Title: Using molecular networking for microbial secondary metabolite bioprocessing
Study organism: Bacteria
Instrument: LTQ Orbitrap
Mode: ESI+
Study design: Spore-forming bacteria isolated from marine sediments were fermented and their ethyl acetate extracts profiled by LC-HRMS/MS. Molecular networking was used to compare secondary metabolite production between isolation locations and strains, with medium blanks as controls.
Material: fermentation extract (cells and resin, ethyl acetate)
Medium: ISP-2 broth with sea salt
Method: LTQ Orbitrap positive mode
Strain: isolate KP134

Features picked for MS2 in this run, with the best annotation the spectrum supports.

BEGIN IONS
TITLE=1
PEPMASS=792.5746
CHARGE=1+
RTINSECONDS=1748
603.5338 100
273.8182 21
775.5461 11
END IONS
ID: PG 36:2, C42H79O10P, [M+NH4]+; phosphatidylglycerol (or its isomer BMP) by its class-specific fragments.
Peaks:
- 603.5338 C39H71O4+ (C3H12NO6P lost)
- 775.5461 C42H80O10P+ (NH3 lost)

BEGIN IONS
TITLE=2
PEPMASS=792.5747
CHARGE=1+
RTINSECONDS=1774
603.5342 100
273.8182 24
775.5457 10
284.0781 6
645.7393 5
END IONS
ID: PG 36:2, C42H79O10P, [M+NH4]+; phosphatidylglycerol (or its isomer BMP) by its class-specific fragments.
Peaks:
- 603.5342 C39H71O4+ (C3H12NO6P lost)
- 775.5457 C42H80O10P+ (NH3 lost)

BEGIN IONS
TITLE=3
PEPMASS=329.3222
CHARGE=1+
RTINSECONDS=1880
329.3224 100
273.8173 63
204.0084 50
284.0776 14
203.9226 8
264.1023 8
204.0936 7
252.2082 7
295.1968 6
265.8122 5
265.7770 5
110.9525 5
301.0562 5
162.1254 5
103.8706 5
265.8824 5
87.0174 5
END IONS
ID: No annotation.

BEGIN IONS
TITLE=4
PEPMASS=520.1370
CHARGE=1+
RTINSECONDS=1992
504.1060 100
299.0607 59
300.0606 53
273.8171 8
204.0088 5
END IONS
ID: Not annotated.

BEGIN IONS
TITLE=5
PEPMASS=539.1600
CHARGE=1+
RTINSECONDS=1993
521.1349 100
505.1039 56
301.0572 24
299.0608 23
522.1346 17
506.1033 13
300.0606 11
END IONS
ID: No annotation.

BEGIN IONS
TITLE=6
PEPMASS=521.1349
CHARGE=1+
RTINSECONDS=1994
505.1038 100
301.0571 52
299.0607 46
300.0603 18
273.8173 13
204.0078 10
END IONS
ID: No annotation.

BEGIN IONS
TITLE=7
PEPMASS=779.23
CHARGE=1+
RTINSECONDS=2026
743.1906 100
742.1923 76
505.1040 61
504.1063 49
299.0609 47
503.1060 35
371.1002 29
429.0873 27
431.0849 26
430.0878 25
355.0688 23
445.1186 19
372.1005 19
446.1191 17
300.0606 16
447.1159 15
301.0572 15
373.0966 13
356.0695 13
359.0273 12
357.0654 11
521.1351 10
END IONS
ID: Unassigned.

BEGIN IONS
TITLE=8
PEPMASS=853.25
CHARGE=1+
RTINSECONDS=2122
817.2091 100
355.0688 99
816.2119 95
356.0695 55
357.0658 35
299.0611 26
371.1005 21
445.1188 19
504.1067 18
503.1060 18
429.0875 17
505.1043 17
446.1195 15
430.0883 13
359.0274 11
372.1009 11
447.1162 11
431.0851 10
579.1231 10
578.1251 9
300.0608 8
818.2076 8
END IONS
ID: No annotation.

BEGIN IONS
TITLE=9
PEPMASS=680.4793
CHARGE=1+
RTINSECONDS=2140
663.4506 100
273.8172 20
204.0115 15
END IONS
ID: Not annotated.

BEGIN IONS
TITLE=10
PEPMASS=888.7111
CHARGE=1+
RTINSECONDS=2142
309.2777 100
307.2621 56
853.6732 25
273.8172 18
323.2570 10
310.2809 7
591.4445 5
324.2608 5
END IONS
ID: No confident match or formula.

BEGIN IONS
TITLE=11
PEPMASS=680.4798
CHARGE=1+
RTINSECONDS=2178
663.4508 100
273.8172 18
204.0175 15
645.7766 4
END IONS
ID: Not annotated.

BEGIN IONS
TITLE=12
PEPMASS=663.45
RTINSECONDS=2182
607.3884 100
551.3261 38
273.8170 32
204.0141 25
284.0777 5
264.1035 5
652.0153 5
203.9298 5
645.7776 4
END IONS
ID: Unknown.

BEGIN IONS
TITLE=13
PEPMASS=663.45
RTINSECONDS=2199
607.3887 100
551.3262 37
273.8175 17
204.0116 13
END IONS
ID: Not annotated.

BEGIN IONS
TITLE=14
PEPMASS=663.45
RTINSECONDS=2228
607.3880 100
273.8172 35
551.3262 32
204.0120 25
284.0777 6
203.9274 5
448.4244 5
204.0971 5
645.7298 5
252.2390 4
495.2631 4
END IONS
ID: Unassigned.

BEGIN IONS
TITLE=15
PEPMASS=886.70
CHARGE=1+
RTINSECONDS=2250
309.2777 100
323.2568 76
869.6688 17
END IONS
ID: Unassigned.

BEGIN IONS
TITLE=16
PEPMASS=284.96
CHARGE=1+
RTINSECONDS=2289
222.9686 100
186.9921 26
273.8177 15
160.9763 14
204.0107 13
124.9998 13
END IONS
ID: Level 2: Tris(2-chloroethyl) phosphate | C6H12Cl3O4P | [M+H]+ | O=P(OCCCl)(OCCCl)OCCCl

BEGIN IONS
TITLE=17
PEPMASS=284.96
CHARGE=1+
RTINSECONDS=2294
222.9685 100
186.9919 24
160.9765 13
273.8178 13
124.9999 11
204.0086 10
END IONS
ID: Tris(2-chloroethyl) phosphate, C6H12Cl3O4P, [M+H]+, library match (level 2). SMILES O=P(OCCCl)(OCCCl)OCCCl

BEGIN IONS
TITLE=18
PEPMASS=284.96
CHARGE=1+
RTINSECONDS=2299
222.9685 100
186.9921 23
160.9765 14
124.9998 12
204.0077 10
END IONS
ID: [M+H]+, C6H12Cl3O4P, O=P(OCCCl)(OCCCl)OCCCl, Tris(2-chloroethyl) phosphate [level 2]

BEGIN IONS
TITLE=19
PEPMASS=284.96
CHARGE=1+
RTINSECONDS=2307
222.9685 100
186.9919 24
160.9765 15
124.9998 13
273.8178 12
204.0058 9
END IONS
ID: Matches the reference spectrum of Tris(2-chloroethyl) phosphate. Formula C6H12Cl3O4P, ion [M+H]+, structure O=P(OCCCl)(OCCCl)OCCCl.

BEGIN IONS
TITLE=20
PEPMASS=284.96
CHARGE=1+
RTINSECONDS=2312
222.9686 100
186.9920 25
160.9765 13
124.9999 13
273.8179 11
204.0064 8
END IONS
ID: Tris(2-chloroethyl) phosphate, C6H12Cl3O4P, [M+H]+, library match (level 2). SMILES O=P(OCCCl)(OCCCl)OCCCl

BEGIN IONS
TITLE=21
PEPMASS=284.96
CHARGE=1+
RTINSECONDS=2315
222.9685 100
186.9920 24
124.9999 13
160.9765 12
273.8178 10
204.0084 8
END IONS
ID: C6H12Cl3O4P, seen as [M+H]+. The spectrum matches Tris(2-chloroethyl) phosphate, O=P(OCCCl)(OCCCl)OCCCl (MSI level 2).

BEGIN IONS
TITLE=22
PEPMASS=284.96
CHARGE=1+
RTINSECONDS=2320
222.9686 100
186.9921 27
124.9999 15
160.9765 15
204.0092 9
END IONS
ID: Putatively Tris(2-chloroethyl) phosphate (C6H12Cl3O4P, [M+H]+): ClCCOP(=O)(OCCCl)OCCCl

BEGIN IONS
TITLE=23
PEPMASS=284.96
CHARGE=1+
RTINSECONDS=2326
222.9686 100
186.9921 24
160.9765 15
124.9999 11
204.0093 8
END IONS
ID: Putatively Tris(2-chloroethyl) phosphate (C6H12Cl3O4P, [M+H]+): O=P(OCCCl)(OCCCl)OCCCl

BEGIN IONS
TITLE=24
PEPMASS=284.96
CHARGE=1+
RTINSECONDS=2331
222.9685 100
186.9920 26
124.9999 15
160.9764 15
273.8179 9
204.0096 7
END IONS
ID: Level 2: Tris(2-chloroethyl) phosphate | C6H12Cl3O4P | [M+H]+ | O=P(OCCCl)(OCCCl)OCCCl

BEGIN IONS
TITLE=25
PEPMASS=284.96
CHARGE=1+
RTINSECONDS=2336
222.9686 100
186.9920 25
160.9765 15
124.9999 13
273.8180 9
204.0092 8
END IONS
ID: [M+H]+ of Tris(2-chloroethyl) phosphate (C6H12Cl3O4P); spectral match. O=P(OCCCl)(OCCCl)OCCCl
